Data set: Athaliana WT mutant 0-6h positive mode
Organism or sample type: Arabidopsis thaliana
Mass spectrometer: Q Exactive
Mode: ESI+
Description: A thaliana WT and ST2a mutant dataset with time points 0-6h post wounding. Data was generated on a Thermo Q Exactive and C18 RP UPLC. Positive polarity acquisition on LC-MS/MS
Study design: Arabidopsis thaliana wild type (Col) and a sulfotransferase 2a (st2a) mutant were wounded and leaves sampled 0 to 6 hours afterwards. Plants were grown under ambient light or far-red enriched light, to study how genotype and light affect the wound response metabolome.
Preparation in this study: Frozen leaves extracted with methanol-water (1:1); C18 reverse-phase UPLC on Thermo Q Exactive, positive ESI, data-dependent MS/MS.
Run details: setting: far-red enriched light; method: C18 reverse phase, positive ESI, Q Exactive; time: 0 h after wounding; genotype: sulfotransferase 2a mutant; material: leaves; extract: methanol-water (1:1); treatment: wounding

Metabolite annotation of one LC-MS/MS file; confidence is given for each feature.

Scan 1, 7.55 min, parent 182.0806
91.055	10
93.070	6	C7H9+
95.050	8	C6H7O+
136.076	100	C8H10NO+
164.070	63	C9H10NO2+
Annotation?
Level 3: related to the [M+H-H2O]+ ion of 3,4-dihydroxyphenylglycol, OCC(O)c1ccc(O)c(O)c1, with +CH3N (+29.0265 Da). (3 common, 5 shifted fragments) That gives C9H12NO3+. Treat the relationship as a lead only.

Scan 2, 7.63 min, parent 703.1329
65.039	10
91.055	83
119.049	80	C8H7O+
132.021	8
147.044	57	C9H7O2+
157.011	29
175.039	67	C10H7O3+
207.065	100	C11H11O4+
220.021	12	C7H8O8+•
229.047	40
250.032	11	C8H10O9+•
265.055	18	C9H13O9+
281.033	9	C6H11F2O10+
301.055	23	C12H13O9+
309.082	10	C11H17O10+
317.050	13
319.066	15
337.076	12
345.045	14
363.068	11
453.102	9
471.113	14
Which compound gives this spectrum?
C26H30F3O19+ fits the precursor and fragments; [M+H]+ of C26H29F3O19. Structure not assigned.

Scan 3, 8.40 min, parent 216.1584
55.055	14	C4H7+
56.965	12
67.055	12	C5H7+
69.070	46	C5H9+
74.931	9
79.055	11	C6H7+
81.070	10	C6H9+
92.901	32
92.950	8
93.070	17	C7H9+
97.065	13	C6H9O+
107.086	10	C8H11+
133.927	13
134.012	8
135.117	28	C10H15+
151.937	29
152.143	18	C10H18N+
153.127	19	C10H17O+
169.989	8
170.154	10	C10H20NO+
174.977	8
198.149	100	C11H20NO2+
What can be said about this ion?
Ion C11H22NO3+, likely [M+H]+ of C11H21NO3; structure open. Confidence 0.95.
Possible structures for C11H21NO3 [M+H]+ (probability): 11-amino-11-oxoundecanoic acid, NC(=O)CCCCCCCCCC(=O)O (in silico): 0.12; none of these: 0.88

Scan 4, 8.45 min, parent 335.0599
53.039	28	C4H5+
55.019	10	C3H3O+
57.034	5	C3H5O+
61.029	14	C2H5O2+
68.998	20	C3HO2+
69.034	86	C4H5O+
71.050	5	C4H7O+
73.029	6	C3H5O2+
81.034	100	C5H5O+
81.070	5	C6H9+
84.960	4
85.029	53	C4H5O2+
87.008	36	C3H3O3+
91.055	5	C7H7+
97.029	34	C5H5O2+
99.044	25	C5H7O2+
105.019	10	C3H5O4+
109.029	56	C6H5O2+
127.039	81	C6H7O3+
129.018	13	C5H5O4+
173.993	4
213.039	8
Best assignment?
Best ion formula, uncertain: C12H15O11+. Confidence 0.75.

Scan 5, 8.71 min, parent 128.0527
55.055	17	C4H7+
56.965	6
69.070	100	C5H9+
71.991	54	C2H2NS+
74.094	4
75.885	4
77.984	5
82.066	31	C5H8N+
83.086	11
100.076	10
128.053	97	precursor
What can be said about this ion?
Ion formula C6H10NS+; adduct and structure open. May be an in-source fragment. Confidence 1.00.

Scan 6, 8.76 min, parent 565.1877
91.055	9	C7H7+
105.070	6	C8H9+
137.096	8	C9H13O+
155.019	10	C3H7O7+
167.031	10	C6H8NaO4+
209.042	9
213.125	9	C13H18NaO+
221.236	8
231.135	13	C13H20NaO2+
253.031	15
287.074	14	C10H16NaO8+
291.144	9	C13H23O7+
313.053	10	C11H14NaO9+
331.063	25	C11H16NaO10+
375.053	12	C12H16NaO12+
393.175	6
417.188	23	C21H30NaO7+
435.199	33	C21H32NaO8+
477.209	100	C23H34NaO9+
479.188	14	C22H32NaO10+
521.199	31	C24H34NaO11+
565.187	24	precursor
Which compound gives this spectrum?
Ion C25H34NaO13+, likely [M+Na]+ of C25H34O13; structure open. Confidence 0.96.
Possible structures for C25H34O13 [M+Na]+ (probability): CC1=CC(=O)CC(C)(C)C1C=CC(C)OC1OC(COC(=O)CC(=O)O)C(O)C(OC(=O)CC(=O)O)C1O (in silico): 0.13; none of these: 0.87

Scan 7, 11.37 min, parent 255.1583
55.055	6	C4H7+
57.071	27	C4H9+
67.055	16	C5H7+
81.070	9	C6H9+
83.086	6	C6H11+
91.055	7	C7H7+
93.070	6	C7H9+
95.086	14	C7H11+
107.086	12	C8H11+
109.101	27	C8H13+
111.081	10	C7H11O+
119.086	6	C9H11+
121.101	6	C9H13+
125.096	8	C8H13O+
135.080	6	C9H11O+
137.096	10	C9H13O+
139.075	10	C8H11O2+
149.132	15	C11H17+
151.148	12	C11H19+
167.143	9	C11H19O+
193.159	7	C13H21O+
195.138	100	C12H19O2+
What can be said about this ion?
Ion formula C14H23O4+; adduct and structure open. Confidence 0.99.

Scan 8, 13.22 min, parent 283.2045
55.055	40	C4H7+
67.055	73	C5H7+
69.070	39	C5H9+
72.938	62
79.055	54	C6H7+
81.070	86	C6H9+
91.055	56	C7H7+
93.070	53	C7H9+
95.086	60	C7H11+
105.070	100	C8H9+
107.086	39	C8H11+
109.101	38	C8H13+
119.086	68	C9H11+
121.101	64	C9H13+
131.085	35	C10H11+
133.101	36	C10H13+
143.085	34	C11H11+
145.101	46	C11H13+
173.132	75	C13H17+
208.883	65
231.899	40
283.205	79	precursor
Best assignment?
Ion formula C20H27O+; adduct and structure open. Confidence 1.00.

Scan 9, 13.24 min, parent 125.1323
55.055	24	C4H7+
56.050	15
69.070	100	C5H9+
83.061	18
83.086	20	C6H11+
84.045	11
84.056	8
84.082	6
93.051	6
97.029	10
97.076	14
102.022	10
104.931	6
Best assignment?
Ion formula C9H17+; adduct and structure open. Confidence 0.96.

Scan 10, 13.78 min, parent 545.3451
55.055	26	C4H7+
67.055	42	C5H7+
79.055	81	C6H7+
81.070	100	C6H9+
83.086	18	C6H11+
91.055	70	C7H7+
93.070	37	C7H9+
95.050	25	C6H7O+
95.086	23	C7H11+
105.070	40	C8H9+
107.049	17	C7H7O+
107.086	18	C8H11+
109.065	40	C7H9O+
117.070	14	C9H9+
119.086	28	C9H11+
131.085	12	C10H11+
133.101	14	C10H13+
135.080	12	C9H11O+
137.096	15	C9H13O+
145.101	12	C11H13+
147.117	13	C11H15+
247.169	13	C16H23O2+
Identity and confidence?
Ion formula C32H49O7+; adduct and structure open. Confidence 0.91.

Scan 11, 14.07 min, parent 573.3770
55.055	25	C4H7+
67.055	83	C5H7+
69.070	18	C5H9+
79.055	82	C6H7+
81.070	72	C6H9+
91.055	75	C7H7+
93.070	72	C7H9+
95.050	39	C6H7O+
95.086	43	C7H11+
105.070	49	C8H9+
107.086	20	C8H11+
117.070	23	C9H9+
119.086	30	C9H11+
121.065	15	C8H9O+
131.086	26	C10H11+
133.101	18	C10H13+
145.101	19	C11H13+
147.117	31	C11H15+
171.117	20	C13H15+
257.189	18
275.200	100	C18H27O2+
349.237	16	C21H33O4+
Which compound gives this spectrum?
Ion formula C34H53O7+; adduct and structure open. Confidence 0.95.

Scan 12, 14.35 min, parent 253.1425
55.018	9	C3H3O+
55.055	11	C4H7+
57.034	8	C3H5O+
67.055	41	C5H7+
69.070	6	C5H9+
79.055	19	C6H7+
81.034	6	C5H5O+
81.070	47	C6H9+
83.050	5	C5H7O+
91.055	34	C7H7+
93.070	10	C7H9+
95.049	6	C6H7O+
95.086	7	C7H11+
97.065	4	C6H9O+
105.070	28	C8H9+
107.086	14	C8H11+
109.101	27	C8H13+
123.117	4	C9H15+
133.101	42	C10H13+
151.112	25	C10H15O+
178.931	6
253.143	100	precursor
What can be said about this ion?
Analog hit: Jasmonic acid | CCC=CCC1C(=O)CCC1CC(=O)O | [M+H]+ | delta +42.0106 | +C2H2O. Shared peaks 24, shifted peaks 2. Likely C14H20O4, observed as [M+H]+. Treat the relationship as a lead only.

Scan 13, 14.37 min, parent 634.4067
55.055	13	C4H7+
57.071	21	C4H9+
67.055	37	C5H7+
69.070	9	C5H9+
71.086	16	C5H11+
79.055	30	C6H7+
81.034	8	C5H5O+
81.070	20	C6H9+
83.086	8	C6H11+
85.102	8	C6H13+
91.055	19	C7H7+
93.070	17	C7H9+
95.049	10	C6H7O+
95.086	15	C7H11+
107.086	11	C8H11+
135.117	31	C10H15+
145.101	7	C11H13+
163.111	7	C11H15O+
181.122	8	C11H17O2+
224.164	9	C13H22NO2+
313.273	9	C19H37O3+
493.388	100	C30H53O5+
What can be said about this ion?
Ion formula C32H61NO9P+; adduct and structure open. Confidence 0.99.

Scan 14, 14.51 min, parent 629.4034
55.055	25	C4H7+
67.055	74	C5H7+
69.070	56	C5H9+
79.055	91	C6H7+
81.070	70	C6H9+
91.055	100	C7H7+
93.070	62	C7H9+
95.050	27	C6H7O+
95.086	35	C7H11+
105.070	58	C8H9+
107.049	24	C7H7O+
107.086	26	C8H11+
117.070	21	C9H9+
119.086	46	C9H11+
121.101	41	C9H13+
129.070	16	C10H9+
131.086	42	C10H11+
133.101	18	C10H13+
245.153	17
263.164	17
275.200	85	C18H27O2+
611.393	17
Annotation?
Ion C37H57O8+, likely [M+H]+ of C37H56O8; structure open. Confidence 0.75.

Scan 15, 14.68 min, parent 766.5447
55.055	21	C4H7+
67.055	63	C5H7+
69.070	13	C5H9+
79.055	29	C6H7+
81.070	55	C6H9+
86.097	49	C5H12N+
91.055	21	C7H7+
93.070	28	C7H9+
95.050	9	C6H7O+
95.086	30	C7H11+
98.984	12
105.070	10	C8H9+
107.086	13	C8H11+
109.101	13	C8H13+
119.086	10	C9H11+
121.101	12	C9H13+
125.000	40
131.086	10	C10H11+
135.117	11	C10H15+
184.073	100	C9H12O4+•
309.242	37	C19H33O3+
335.257	30
Annotation?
The ion is best explained as C43H76NO10+.

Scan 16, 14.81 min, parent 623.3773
55.055	28	C4H7+
67.055	71	C5H7+
79.055	67	C6H7+
81.034	16	C5H5O+
81.070	100	C6H9+
83.086	15	C6H11+
91.055	55	C7H7+
93.070	36	C7H9+
95.050	21	C6H7O+
95.086	25	C7H11+
105.070	44	C8H9+
107.086	20	C8H11+
109.065	25	C7H9O+
109.101	23	C8H13+
117.070	17	C9H9+
119.086	26	C9H11+
121.101	17	C9H13+
131.086	20	C10H11+
133.101	20	C10H13+
145.101	18	C11H13+
147.117	16	C11H15+
275.200	52
Which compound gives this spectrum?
Best ion formula, uncertain: C34H55O10+. Confidence 0.56.

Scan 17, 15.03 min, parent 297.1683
55.055	75	C4H7+
57.034	37	C3H5O+
67.055	100	C5H7+
69.034	21	C4H5O+
69.070	22	C5H9+
79.055	69	C6H7+
81.034	25
81.070	64	C6H9+
83.086	16	C6H11+
91.055	42	C7H7+
93.070	36	C7H9+
95.050	40	C6H7O+
95.086	20	C7H11+
97.102	24	C7H13+
105.070	19	C8H9+
107.086	27	C8H11+
117.070	18	C9H9+
125.096	33
159.117	16	C12H15+
189.112	18
223.133	64
297.169	25	precursor
Annotation?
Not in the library, but it fragments like 1,5,9-trihydroxy-5,7,7-trimethyl-4,5a,6,8,8a,9-hexahydro-1H-azuleno[5,6-c]furan-3-one (CC1(C)CC2C(O)C3=C(CC(C)(O)C2C1)C(=O)OC3O) offset by +14.0157 = +CH2. (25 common, 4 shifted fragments) Likely C16H24O5, observed as [M+H]+. Treat the relationship as a lead only.

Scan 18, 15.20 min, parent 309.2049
55.018	14	C3H3O+
55.055	18	C4H7+
57.034	10
67.055	39	C5H7+
69.071	17	C5H9+
79.055	22	C6H7+
81.070	78	C6H9+
91.055	16	C7H7+
93.070	12	C7H9+
95.086	25	C7H11+
105.070	10	C8H9+
107.086	8	C8H11+
109.065	19	C7H9O+
109.102	10	C8H13+
111.044	12	C6H7O2+
119.086	10	C9H11+
133.101	11	C10H13+
137.060	100	C8H9O2+
147.117	9	C11H15+
231.174	9
249.185	10
277.179	16
Annotation?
Level 3: related to FA 18:4, with +O2 (+31.9898 Da). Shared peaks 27, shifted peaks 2. Ion C18H29O4+, neutral C18H28O4. Treat the relationship as a lead only.

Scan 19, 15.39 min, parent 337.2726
55.055	39	C4H7+
57.034	21	C3H5O+
67.055	100	C5H7+
69.070	38	C5H9+
79.055	26	C6H7+
81.070	77	C6H9+
83.086	20	C6H11+
91.055	19	C7H7+
93.070	15	C7H9+
95.050	6	C6H7O+
95.086	58	C7H11+
97.102	14	C7H13+
105.070	11	C8H9+
107.086	10	C8H11+
109.101	24	C8H13+
119.086	8	C9H11+
121.101	8	C9H13+
123.117	7	C9H15+
133.101	9	C10H13+
147.117	6	C11H15+
218.138	6
337.273	28	precursor
Identity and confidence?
Ion formula C21H37O3+; adduct and structure open. Confidence 1.00.

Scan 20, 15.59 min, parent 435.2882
67.055	12	C5H7+
79.055	15	C6H7+
81.070	15	C6H9+
91.055	34	C7H7+
93.070	21	C7H9+
95.050	11	C6H7O+
95.086	11	C7H11+
105.070	28	C8H9+
109.065	100	C7H9O+
117.070	13	C9H9+
119.086	19	C9H11+
123.081	12	C8H11O+
128.062	12	C10H8+•
131.086	14	C10H11+
135.080	11	C9H11O+
142.078	12	C11H10+•
143.085	13	C11H11+
145.101	12	C11H13+
151.075	18	C9H11O2+
157.101	14	C12H13+
165.091	12	C10H13O2+
169.101	15	C13H13+
What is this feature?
Best ion formula, uncertain: C29H39O3+. Confidence 0.77.

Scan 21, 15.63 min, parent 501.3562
53.039	10	C4H5+
55.055	38	C4H7+
67.055	76	C5H7+
69.070	26	C5H9+
79.055	100	C6H7+
81.070	85	C6H9+
86.097	22
91.055	66	C7H7+
93.070	87	C7H9+
95.049	15	C6H7O+
95.086	27	C7H11+
105.070	32	C8H9+
107.086	25	C8H11+
117.070	15	C9H9+
119.086	19	C9H11+
121.101	37	C9H13+
131.085	19	C10H11+
133.101	13	C10H13+
145.101	13	C11H13+
149.133	13	C11H17+
159.117	17	C12H15+
501.356	13	precursor
Annotation?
The ion is best explained as C31H49O5+.

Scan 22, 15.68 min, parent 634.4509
55.055	7	C4H7+
57.071	22	C4H9+
71.086	40	C5H11+
79.055	7	C6H7+
85.102	17	C6H13+
87.045	14	C4H7O2+
89.060	100	C4H9O2+
91.055	30	C7H7+
93.070	15	C7H9+
95.050	9	C6H7O+
105.070	11	C8H9+
107.049	7	C7H7O+
107.086	6	C8H11+
117.070	7	C9H9+
119.086	9	C9H11+
121.065	22	C8H9O+
133.086	55	C6H13O3+
147.081	9	C10H11O+
165.091	15	C10H13O2+
177.112	8	C8H17O4+
247.205	30	C17H27O+
291.231	24	C19H31O2+
Best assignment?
Ion formula C33H64NO10+; adduct and structure open. Confidence 1.00.

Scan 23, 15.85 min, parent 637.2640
373.144	8	C24H21O4+
375.160	6
387.160	10
388.168	7
389.176	12
401.175	10	C26H25O4+
402.183	7	C24H24N3O3+
403.191	13	C26H27O4+
415.154	7	C26H23O5+
417.171	10
417.206	8	C27H29O4+
419.223	7
429.171	7
431.185	9
445.202	11
475.176	5
503.207	6
533.254	7
577.244	86	C34H33N4O5+
593.276	10	C35H37N4O5+
605.237	5
637.265	100	precursor
What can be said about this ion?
Ion C36H37N4O7+, likely [M+H]+ of C36H36N4O7; structure open. Confidence 0.90.

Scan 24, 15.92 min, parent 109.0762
54.034	1	C3H4N+
56.050	2	C3H6N+
65.039	3	C5H5+
65.993	2
67.042	2
67.055	2	C5H7+
68.050	19	C4H6N+
69.058	2
70.942	2
71.941	2
74.998	8
77.002	4
80.050	1	C5H6N+
81.045	1	C4H5N2+
81.053	1
82.066	7	C5H8N+
86.007	7
89.009	6
92.050	2	C6H6N+
98.014	3
109.076	100	precursor
Which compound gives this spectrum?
Ion formula C6H9N2+; adduct and structure open. May be an in-source fragment. Confidence 0.94.

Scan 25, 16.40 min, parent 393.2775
67.055	31	C5H7+
79.055	45	C6H7+
81.070	38	C6H9+
91.055	81	C7H7+
93.070	61	C7H9+
95.050	60	C6H7O+
95.086	34	C7H11+
105.070	100	C8H9+
107.086	35	C8H11+
117.070	26	C9H9+
119.086	76	C9H11+
121.101	26	C9H13+
128.062	22	C10H8+•
129.070	25	C10H9+
131.086	36	C10H11+
133.101	38	C10H13+
142.078	38	C11H10+•
143.085	41	C11H11+
145.101	49	C11H13+
157.101	42	C12H13+
159.117	28	C12H15+
169.101	21	C13H13+
Identity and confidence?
Ion formula C27H37O2+; adduct and structure open. Likely class: Prenol lipids. Confidence 0.90.
